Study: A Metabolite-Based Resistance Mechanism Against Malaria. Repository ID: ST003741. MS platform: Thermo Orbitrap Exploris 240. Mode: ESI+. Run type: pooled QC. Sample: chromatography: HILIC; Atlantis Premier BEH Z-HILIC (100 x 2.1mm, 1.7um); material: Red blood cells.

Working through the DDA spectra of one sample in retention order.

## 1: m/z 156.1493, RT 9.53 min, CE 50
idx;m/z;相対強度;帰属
1;70.0651;47;C4H8N+
2;97.0193;31;
3;111.0917;44;C6H11N2+
4;113.1074;100;C6H13N2+
5;115.9038;31;
6;150.8865;30;
Result: Composition C8H18N3+; not identified further. Confidence 0.99.

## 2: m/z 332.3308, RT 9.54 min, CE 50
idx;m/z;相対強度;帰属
1;58.0651;42;C3H8N+
2;91.0541;100;C7H7+
3;240.2684;24;C16H34N+
4;332.3310;57;C23H42N+ precursor
Result: Benzyl-dimethyl-tetradecylammonium, CCCCCCCCCCCCCC[N+](C)(C)Cc1ccccc1 or a close isomer (C23H42N, [M]+). Class: Benzene and substituted derivatives. Confidence 0.96.
Chance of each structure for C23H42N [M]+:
- 0.96 Benzyl-dimethyl-tetradecylammonium, CCCCCCCCCCCCCC[N+](C)(C)Cc1ccccc1
- 0.04 something else

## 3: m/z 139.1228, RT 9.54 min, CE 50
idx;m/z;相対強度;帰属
1;42.0338;4;C2H4N+
2;70.0650;7;C4H8N+
3;92.1103;6;
4;97.0762;4;C5H9N2+
5;98.0963;9;C6H12N+
6;111.0916;11;C6H11N2+
7;121.0399;5;
8;139.1229;100;C8H15N2+ precursor
Result: Composition C8H15N2+; not identified further. Confidence 1.00.

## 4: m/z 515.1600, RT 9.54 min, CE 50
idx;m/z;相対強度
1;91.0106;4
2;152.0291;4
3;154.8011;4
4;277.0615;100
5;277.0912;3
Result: Composition C16H36KN4O8S2+; not identified further. This ion alone may not settle the call. Confidence 0.98.

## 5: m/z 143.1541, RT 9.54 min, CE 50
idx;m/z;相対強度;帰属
1;52.0428;12;
2;55.0543;20;C4H7+
3;72.0805;61;C4H10N+
4;100.1121;100;C6H14N+
Result: Composition C8H19N2+; not identified further. Confidence 1.00.

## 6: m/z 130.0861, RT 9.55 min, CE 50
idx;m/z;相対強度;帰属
1;41.0385;20;C3H5+
2;42.0336;11;C2H4N+
3;57.0698;100;C4H9+
4;74.0963;59;C4H12N+
5;84.0807;66;C5H10N+
6;113.1031;14;
7;130.0865;31;C6H12NO2+ precursor
Result: Likely formula C6H11NO2 ([M+H]+, ion C6H12NO2+). Confidence 0.96.
Chance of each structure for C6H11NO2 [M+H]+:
- 0.21 Pipecolic acid, O=C(O)C1CCCCN1
- 0.03 2-imino-4-methylpentanoic acid, CC(C)CC(=N)C(=O)O
- 0.76 something else

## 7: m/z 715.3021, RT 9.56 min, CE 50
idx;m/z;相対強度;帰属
1;84.0807;3;
2;88.0757;7;C4H10NO+
3;97.0139;3;
4;106.1023;3;
5;131.1182;9;C6H15N2O+
6;152.0374;4;
7;177.0322;2;
8;239.1059;100;
9;239.1372;4;
10;673.4330;3;
11;713.1393;3;
Result: C39H42F3N6O2S+ fits the precursor and fragments; [M+H]+ of C39H41F3N6O2S. Structure not assigned.

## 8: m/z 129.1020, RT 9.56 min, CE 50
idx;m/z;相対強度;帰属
1;58.0652;8;C3H8N+
2;83.0609;11;C4H7N2+
3;84.0806;9;C5H10N+
4;112.0997;52;
5;112.1127;9;
6;129.1022;100;C6H13N2O+ precursor
Result: Composition C6H13N2O+; not identified further. Confidence 1.00.
Chance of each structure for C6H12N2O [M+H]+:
- 0.22 1-oxido-4-aza-1-azoniabicyclo[2.2.2]octane, [O-][N+]12CCN(CC1)CC2
- 0.04 6-hydroxy-1,6-diazabicyclo[3.2.1]octane, ON1CN2CCCC1C2
- 0.74 something else

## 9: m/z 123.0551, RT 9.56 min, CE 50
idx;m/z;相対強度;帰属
1;69.9516;5;
2;76.0943;12;
3;80.0494;24;C5H6N+
4;123.0553;100;C6H7N2O+ precursor
Result: Likely formula C6H6N2O ([M+H]+, ion C6H7N2O+). Confidence 0.93.
Chance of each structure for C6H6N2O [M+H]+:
- 0.48 Nicotinamide, NC(=O)c1cccnc1
- 0.09 Isonicotinamide, NC(=O)c1ccncc1
- 0.07 4H-pyrrolo[1,2-e][1,2,5]oxadiazine, C1=NOc2cccn2C1
- 0.36 something else

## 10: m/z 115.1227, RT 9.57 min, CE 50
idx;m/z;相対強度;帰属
1;44.0494;5;C2H6N+
2;45.0530;4;
3;55.0542;24;C4H7+
4;57.0776;4;
5;70.0652;8;C4H8N+
6;72.0807;100;C4H10N+
7;98.0966;3;
8;115.1232;6;C6H15N2+ precursor
Result: Likely formula C6H14N2 ([M+H]+, ion C6H15N2+). Confidence 0.74.
Chance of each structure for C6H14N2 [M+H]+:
- 0.05 2,4,5-trimethylimidazolidine, CC1NC(C)C(C)N1
- 0.04 2-methyl-1,3-diazepane, CC1NCCCCN1
- 0.04 N'-ethenylbutane-1,4-diamine, C=CNCCCCN
- 0.03 2-(aziridin-1-yl)-2-methylpropan-1-amine, CC(C)(CN)N1CC1
- 0.84 something else

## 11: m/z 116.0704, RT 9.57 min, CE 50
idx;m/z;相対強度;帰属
1;44.0494;5;C2H6N+
2;70.0651;100;C4H8N+ pyrrolinium (proline/pyrrolidine immonium)
3;72.0810;19;C4H10N+
4;73.0842;6;
5;98.0962;9;
6;116.0705;35;C5H10NO2+ precursor
Result: Best structure, with high confidence: Proline, O=C(O)C1CCCN1 (C5H9NO2, [M+H]+). Class: Carboxylic acids and derivatives. Confidence 0.95.
Chance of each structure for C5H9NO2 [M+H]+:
- 0.95 Proline, O=C(O)C1CCCN1
- 0.05 something else

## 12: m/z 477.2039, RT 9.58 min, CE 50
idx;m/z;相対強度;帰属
1;70.0651;8;C4H8N+
2;84.0807;6;C5H10N+
3;88.0755;16;C4H10NO+
4;99.0920;3;
5;112.0998;7;
6;128.0949;4;
7;131.1178;29;C6H15N2O+
8;132.1209;2;
9;143.1178;3;
10;152.0376;4;
11;154.0335;3;
12;239.1059;100;
13;240.1087;19;
14;241.1021;90;C7H17N2O7+
Result: Composition C16H37N4O8S2+; not identified further. Class: Diazinanes. Confidence 1.00.

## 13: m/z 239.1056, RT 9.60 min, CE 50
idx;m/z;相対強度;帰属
1;56.0494;1;
2;58.0651;1;C3H8N+
3;70.0651;12;C4H8N+
4;74.0602;1;
5;84.0806;5;C5H10N+
6;88.0756;14;C4H10NO+
7;97.0758;3;C5H9N2+
8;98.0839;1;
9;99.0915;5;C5H11N2+
10;100.0755;2;C5H10NO+
11;102.0914;1;
12;108.0113;1;
13;112.0994;6;
14;113.1075;1;
15;120.0116;1;
16;128.0945;4;
17;131.1178;23;C6H15N2O+
18;134.0273;1;
19;143.1178;3;C7H15N2O+
20;152.0376;9;C4H10NO3S+
21;164.0370;1;C5H10NO3S+
22;192.0560;2;
23;195.0800;1;C6H15N2O3S+
24;221.0956;2;C8H17N2O3S+
25;237.0904;1;
26;239.1059;100;C8H19N2O4S+ precursor
Result: 4-(2-Hydroxyethyl)-1-piperazineethanesulfonic acid, C8H18N2O4S, [M+H]+, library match (level 2). SMILES O=S(=O)([O-])CCN1CC[NH+](CCO)CC1. Belongs to Organoheterocyclic compounds / Diazinanes.

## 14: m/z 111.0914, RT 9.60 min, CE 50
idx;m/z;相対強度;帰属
1;42.0338;1;C2H4N+
2;70.0651;23;C4H8N+
3;76.9460;1;
4;111.0916;100;C6H11N2+ precursor
Result: Composition C6H11N2+; not identified further. Confidence 0.99.

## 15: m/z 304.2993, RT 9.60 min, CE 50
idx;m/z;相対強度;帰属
1;58.0650;41;C3H8N+
2;69.1032;3;
3;91.0541;100;C7H7+
4;109.9543;3;
5;212.2372;26;C14H30N+
6;290.1784;3;
7;304.2996;57;C21H38N+ precursor
Result: Composition C21H38N+; not identified further. Class: Benzene and substituted derivatives. Confidence 1.00.

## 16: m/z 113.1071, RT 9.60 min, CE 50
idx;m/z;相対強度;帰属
1;44.0495;10;C2H6N+
2;70.0653;29;C4H8N+
3;96.0807;25;C6H10N+
4;113.1073;100;C6H13N2+ precursor
Result: Composition C6H13N2+; not identified further. Confidence 1.00.
Chance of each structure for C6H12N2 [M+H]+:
- 0.03 2,4,5-trimethyl-2,3-dihydro-1H-imidazole, CC1=C(C)NC(C)N1
- 0.03 5,6-dimethyl-1,2,3,6-tetrahydropyrazine, CC1=NCCNC1C
- 0.03 1,2,3,6,7,8-hexahydro-1,4-diazocine, C1=NCCNCCC1
- 0.03 1-[(2R)-pyrrolidin-2-yl]ethanimine, CC(=N)C1CCCN1
- 0.88 something else

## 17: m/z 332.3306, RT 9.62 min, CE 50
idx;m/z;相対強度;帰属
1;58.0651;33;C3H8N+
2;91.0541;100;C7H7+
3;240.2683;22;C16H34N+
4;332.3312;60;C23H42N+ precursor
Result: Benzyl-dimethyl-tetradecylammonium, CCCCCCCCCCCCCC[N+](C)(C)Cc1ccccc1 or a close isomer (C23H42N, [M]+). Class: Benzene and substituted derivatives. Confidence 0.97.
Chance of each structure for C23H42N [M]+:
- 0.97 Benzyl-dimethyl-tetradecylammonium, CCCCCCCCCCCCCC[N+](C)(C)Cc1ccccc1
- 0.03 something else

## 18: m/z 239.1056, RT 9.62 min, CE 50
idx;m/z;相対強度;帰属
1;56.0496;7;
2;58.0648;3;C3H8N+
3;68.0493;2;
4;70.0651;54;C4H8N+
5;71.0683;2;
6;74.0599;3;
7;84.0806;23;C5H10N+
8;88.0756;62;C4H10NO+
9;89.0788;3;
10;97.0760;11;C5H9N2+
11;98.0840;3;
12;99.0916;20;C5H11N2+
13;100.0755;9;C5H10NO+
14;112.0994;25;
15;113.1073;2;
16;122.0071;3;
17;128.0944;19;
18;131.1179;100;C6H15N2O+
19;132.1209;4;
20;133.1223;5;
21;141.1384;3;
22;143.1174;11;C7H15N2O+
23;152.0372;3;C4H10NO3S+
24;154.0327;35;
25;166.0330;4;
26;194.0513;10;
27;197.0751;2;
28;223.0911;6;
Result: Level 3: C8H18N2O4S | [M+H]+ | 4-(2-Hydroxyethyl)-1-piperazineethanesulfonic acid or isomer | O=S(=O)([O-])CCN1CC[NH+](CCO)CC1. Class: Organoheterocyclic compounds / Diazinanes.

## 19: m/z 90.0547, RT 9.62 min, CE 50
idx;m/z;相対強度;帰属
1;44.0494;100;C2H6N+
2;72.0808;28;
3;90.0549;12;C3H8NO2+ precursor
Result: Composition C3H8NO2+; not identified further. May be an in-source fragment. Confidence 1.00.

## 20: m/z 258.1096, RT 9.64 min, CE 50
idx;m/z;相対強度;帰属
1;60.0809;18;C3H10N+
2;78.0694;11;
3;83.0428;11;
4;86.0963;26;C5H12N+
5;104.1067;100;C5H14NO+
6;115.9216;10;
7;124.9999;23;C2H6O4P+
8;184.0745;27;
Result: [M]+ of Glycero-3-phosphocholine (C8H21NO6P); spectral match. C[N+](C)(C)CCOP(=O)(O)OCC(O)CO

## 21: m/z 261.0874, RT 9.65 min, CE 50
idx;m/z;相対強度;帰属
1;84.0807;2;C5H10N+
2;100.0755;3;C5H10NO+
3;112.0996;1;
4;128.0943;1;
5;131.1173;1;C6H15N2O+ (*N1CCN(CCO)CC1)
6;143.1177;1;C7H15N2O+ (*CN1CCN(CCO)CC1)
7;153.0985;1;
8;157.1334;9;C8H17N2O+ (*CCN1CCN(CCO)CC1)
9;174.0194;1;C4H9NNaO3S+
10;261.0878;100;C8H18N2NaO4S+ precursor
Result: Best structure, with high confidence: 4-(2-Hydroxyethyl)-1-piperazineethanesulfonic acid, O=S(=O)(O)CCN1CCN(CCO)CC1 (C8H18N2O4S, [M+Na]+). Class: Diazinanes. Confidence 0.98.
Chance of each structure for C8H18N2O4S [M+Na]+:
- 0.98 4-(2-Hydroxyethyl)-1-piperazineethanesulfonic acid, O=S(=O)(O)CCN1CCN(CCO)CC1
- 0.02 something else

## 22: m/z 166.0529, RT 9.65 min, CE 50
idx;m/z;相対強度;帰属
1;56.0495;56;C3H6N+
2;74.0235;100;C2H4NO2+
3;75.0267;17;
4;94.9001;7;
5;102.0550;15;C4H8NO2+ (*CCC(N)C(=O)O)
6;120.0805;18;
7;149.0276;10;
8;155.1369;7;
9;166.0541;19;C5H12NO3S+ precursor
Result: Neutral formula C5H11NO3S ([M+H]+); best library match Methionine sulfoxide, SMILES OC(=O)C(N)CCS(C)=O.
